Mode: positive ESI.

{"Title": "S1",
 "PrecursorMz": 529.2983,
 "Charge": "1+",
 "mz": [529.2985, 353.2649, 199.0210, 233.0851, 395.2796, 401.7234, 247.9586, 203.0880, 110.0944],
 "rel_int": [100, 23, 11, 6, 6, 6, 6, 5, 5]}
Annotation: Ion C25H46NaO10+, likely [M+Na]+ of C25H46O10; structure open. Confidence 0.92. RT = 16.2 min.
Fragment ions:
- 199.0210 C6H8NaO6+
- 203.0880 C7H16NaO5+
- 353.2649 C19H38NaO4+
- 529.2985 precursor

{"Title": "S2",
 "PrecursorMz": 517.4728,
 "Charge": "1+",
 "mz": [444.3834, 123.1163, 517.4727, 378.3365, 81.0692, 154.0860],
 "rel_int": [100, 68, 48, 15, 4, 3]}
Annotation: Formula only (level 4): C33H60N2O2, [M+H]+. RT = 16.2 min.
Fragment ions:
- 81.0692 C6H9+
- 123.1163 C9H15+
- 378.3365 C24H44NO2+
- 444.3834 C29H50NO2+
- 517.4727 precursor

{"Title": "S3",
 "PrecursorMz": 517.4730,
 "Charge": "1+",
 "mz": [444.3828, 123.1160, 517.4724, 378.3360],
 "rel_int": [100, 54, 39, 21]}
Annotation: Ion C33H61N2O2+; neutral C33H60N2O2, RDBE 5; structure open. RT = 16.3 min.
Fragment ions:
- 123.1160 C9H15+
- 378.3360 C24H44NO2+
- 444.3828 C29H50NO2+
- 517.4724 precursor

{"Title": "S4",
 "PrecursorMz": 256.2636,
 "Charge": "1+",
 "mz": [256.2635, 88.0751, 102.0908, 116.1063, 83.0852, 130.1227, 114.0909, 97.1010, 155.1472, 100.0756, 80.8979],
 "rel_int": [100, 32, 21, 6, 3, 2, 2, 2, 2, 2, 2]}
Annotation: Tentative: Palmitamide (C16H33NO, [M+H]+), CCCCCCCCCCCCCCCC(N)=O, or a close isomer. In shorthand, FA 16:0 amide. Branching and double-bond position are not determined by this spectrum. Belongs to Lipids and lipid-like molecules > Fatty Acyls. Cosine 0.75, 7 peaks. RT = 16.3 min.
Fragment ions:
- 83.0852 C6H11+
- 88.0751 C4H10NO+
- 97.1010 C7H13+
- 100.0756 C5H10NO+
- 102.0908 C5H12NO+
- 116.1063 C6H14NO+
- 130.1227 C7H16NO+
- 256.2635 precursor

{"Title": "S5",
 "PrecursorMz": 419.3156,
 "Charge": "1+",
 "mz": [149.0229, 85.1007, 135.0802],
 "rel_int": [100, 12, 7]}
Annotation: Ion C26H43O4+, likely [M+H]+ of C26H42O4; structure open. Class: Benzene and substituted derivatives. Confidence 0.95. RT = 16.3 min.
Chance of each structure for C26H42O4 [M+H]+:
- Diisononyl phthalate, CC(C)CCCCCCOC(=O)c1ccccc1C(=O)OCCCCCCC(C)C (30%)
- Dinonyl phthalate, CCCCCCCCCOC(=O)c1ccccc1C(=O)OCCCCCCCCC (5%)
- Octyl decyl phthalate, CCCCCCCCCCOC(=O)c1ccccc1C(=O)OCCCCCCCC (4%)
- other (61%)
Fragment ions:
- 85.1007 C6H13+
- 135.0802 C9H11O+
- 149.0229 C8H5O3+

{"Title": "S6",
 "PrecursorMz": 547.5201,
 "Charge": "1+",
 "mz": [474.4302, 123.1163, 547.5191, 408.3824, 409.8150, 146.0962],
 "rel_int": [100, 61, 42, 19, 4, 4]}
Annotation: Ion formula C35H67N2O2+; adduct and structure open. Confidence 0.91. RT = 16.4 min.
Fragment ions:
- 123.1163 C9H15+
- 146.0962 C10H12N+
- 408.3824 C26H50NO2+
- 474.4302 C31H56NO2+
- 547.5191 precursor

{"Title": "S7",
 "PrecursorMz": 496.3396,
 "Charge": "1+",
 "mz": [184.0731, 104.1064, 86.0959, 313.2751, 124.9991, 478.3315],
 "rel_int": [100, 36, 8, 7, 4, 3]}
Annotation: LPC 16:0, C24H50NO7P, [M+H]+; lysophosphatidylcholine by its class-specific fragments. Branching and the place of the chain on the backbone are not determined. RT = 16.4 min.
Fragment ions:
- 86.0959 C5H12N+
- 104.1064 C5H14NO+
- 124.9991 C2H6O4P+
- 184.0731 C5H15NO4P+

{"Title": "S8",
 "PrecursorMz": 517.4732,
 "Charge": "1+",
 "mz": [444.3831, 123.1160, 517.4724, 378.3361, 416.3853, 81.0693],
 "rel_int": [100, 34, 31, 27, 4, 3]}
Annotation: C33H61N2O2+ fits the precursor and fragments; [M+H]+ of C33H60N2O2. Structure not assigned. RT = 16.4 min.
Fragment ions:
- 123.1160 C9H15+
- 378.3361 C24H44NO2+
- 444.3831 C29H50NO2+
- 517.4724 precursor

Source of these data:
Source: Sorghum bicolor
MS platform: Orbitrap Fusion
This injection: method: HSS T3 reversed-phase LC, positive ESI, Orbitrap Fusion; strain: accession PI56; material: root
Study: Sorghum Root Metabolomics
